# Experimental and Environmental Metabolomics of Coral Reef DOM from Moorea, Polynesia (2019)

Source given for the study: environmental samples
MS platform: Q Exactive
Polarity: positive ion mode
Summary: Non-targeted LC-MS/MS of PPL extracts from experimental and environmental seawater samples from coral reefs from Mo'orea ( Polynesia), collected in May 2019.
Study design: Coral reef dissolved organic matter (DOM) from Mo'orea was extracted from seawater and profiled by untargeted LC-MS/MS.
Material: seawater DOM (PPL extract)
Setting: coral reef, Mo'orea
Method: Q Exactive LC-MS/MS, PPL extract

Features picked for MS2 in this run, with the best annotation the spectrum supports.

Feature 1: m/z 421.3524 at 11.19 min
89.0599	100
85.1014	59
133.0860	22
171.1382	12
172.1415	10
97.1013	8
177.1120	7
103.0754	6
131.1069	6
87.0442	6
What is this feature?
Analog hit: Laureth-5 | CCCCCCCCCCCCOCCOCCOCCOCCOCCO | [M+H]+ | delta +14.0157 | +CH2. (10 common, 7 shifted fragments) That gives C23H48O6 ([M+H]+). The formula is firmer than the structure.
Peaks:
  85.1014 C6H13+
  87.0442 C4H7O2+
  97.1013 C7H13+
  103.0754 C5H11O2+
  131.1069 C7H15O2+

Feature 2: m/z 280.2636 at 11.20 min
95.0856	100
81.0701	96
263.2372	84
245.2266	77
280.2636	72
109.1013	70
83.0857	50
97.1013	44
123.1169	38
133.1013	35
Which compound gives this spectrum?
The ion is C18H34NO+. Class: Fatty Acyls. Confidence 0.99.
Peaks:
  81.0701 C6H9+
  83.0857 C6H11+
  95.0856 C7H11+
  97.1013 C7H13+
  109.1013 C8H13+
  123.1169 C9H15+
  133.1013 C10H13+
  245.2266 C18H29+ loss of H2O + NH3
  263.2372 C18H31O+ loss of NH3
  280.2636 C18H34NO+ (precursor)

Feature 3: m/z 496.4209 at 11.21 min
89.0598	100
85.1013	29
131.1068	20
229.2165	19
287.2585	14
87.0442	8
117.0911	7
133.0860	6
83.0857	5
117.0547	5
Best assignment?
Ion C26H58NO7+, likely [M+NH4]+ of C26H54O7; structure open. Class: Organooxygen compounds. Confidence 0.99.
Peaks:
  83.0857 C6H11+
  85.1013 C6H13+
  87.0442 C4H7O2+
  117.0547 C5H9O3+
  117.0911 C6H13O2+
  131.1068 C7H15O2+
  229.2165 C14H29O2+

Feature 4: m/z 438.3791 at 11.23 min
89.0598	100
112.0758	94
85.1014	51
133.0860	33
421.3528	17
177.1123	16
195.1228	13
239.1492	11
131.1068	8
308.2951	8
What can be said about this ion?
The ion is C23H52NO6+. Class: Organooxygen compounds. Confidence 0.98.
Peaks:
  85.1014 C6H13+
  131.1068 C7H15O2+
  195.1228 C8H19O5+
  239.1492 C10H23O6+
  308.2951 C20H38NO+
  421.3528 C23H49O6+ loss of NH3

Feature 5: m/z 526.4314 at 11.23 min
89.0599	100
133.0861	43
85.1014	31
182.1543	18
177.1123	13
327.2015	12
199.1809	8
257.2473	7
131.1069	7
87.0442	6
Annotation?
Ion C27H60NO8+, likely [M+NH4]+ of C27H56O8; structure open. Class: Organooxygen compounds. Confidence 0.92.
Chance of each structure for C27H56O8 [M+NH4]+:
  0.30 CCCCCCCCCCCCCOCCOCCOCCOCCOCCOCCOCCO
  0.16 CC(C)CCCCCCCCCCOCCOCCOCCOCCOCCOCCOCCO
  0.54 other
Peaks:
  85.1014 C6H13+
  87.0442 C4H7O2+
  131.1069 C7H15O2+
  182.1543 C11H20NO+
  257.2473 C16H33O2+
  327.2015 C14H31O8+

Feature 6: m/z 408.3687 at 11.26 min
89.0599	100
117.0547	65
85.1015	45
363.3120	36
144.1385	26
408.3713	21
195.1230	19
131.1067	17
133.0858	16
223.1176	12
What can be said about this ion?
The ion is C22H50NO5+. Class: Organooxygen compounds. Confidence 0.96.
Peaks:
  85.1015 C6H13+
  117.0547 C5H9O3+
  131.1067 C7H15O2+
  195.1230 C8H19O5+
  363.3120 C20H43O5+ loss of C2H7N
  408.3713 C22H50NO5+ (precursor)

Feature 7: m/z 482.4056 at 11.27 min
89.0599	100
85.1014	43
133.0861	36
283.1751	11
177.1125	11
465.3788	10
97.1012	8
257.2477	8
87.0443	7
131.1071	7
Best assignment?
Ion C25H56NO7+, likely [M+NH4]+ of C25H52O7; structure open. Class: Organooxygen compounds. Confidence 0.96.
Chance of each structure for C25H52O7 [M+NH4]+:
  0.30 CCCCCCCCCCCCCOCCOCCOCCOCCOCCOCCO
  0.09 CC(C)CCCCCCCCCCOCCOCCOCCOCCOCCOCCO
  0.61 other
Peaks:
  85.1014 C6H13+
  87.0443 C4H7O2+
  97.1012 C7H13+
  131.1071 C7H15O2+
  257.2477 C16H33O2+
  283.1751 C12H27O7+
  465.3788 C25H53O7+ loss of NH3

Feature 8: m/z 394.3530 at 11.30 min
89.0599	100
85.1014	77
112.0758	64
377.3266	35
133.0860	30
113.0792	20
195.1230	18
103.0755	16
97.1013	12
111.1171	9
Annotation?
The ion is C21H48NO5+. Class: Organooxygen compounds. Confidence 0.99.
Peaks:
  85.1014 C6H13+
  97.1013 C7H13+
  103.0755 C5H11O2+
  111.1171 C8H15+
  195.1230 C8H19O5+
  377.3266 C21H45O5+ loss of NH3
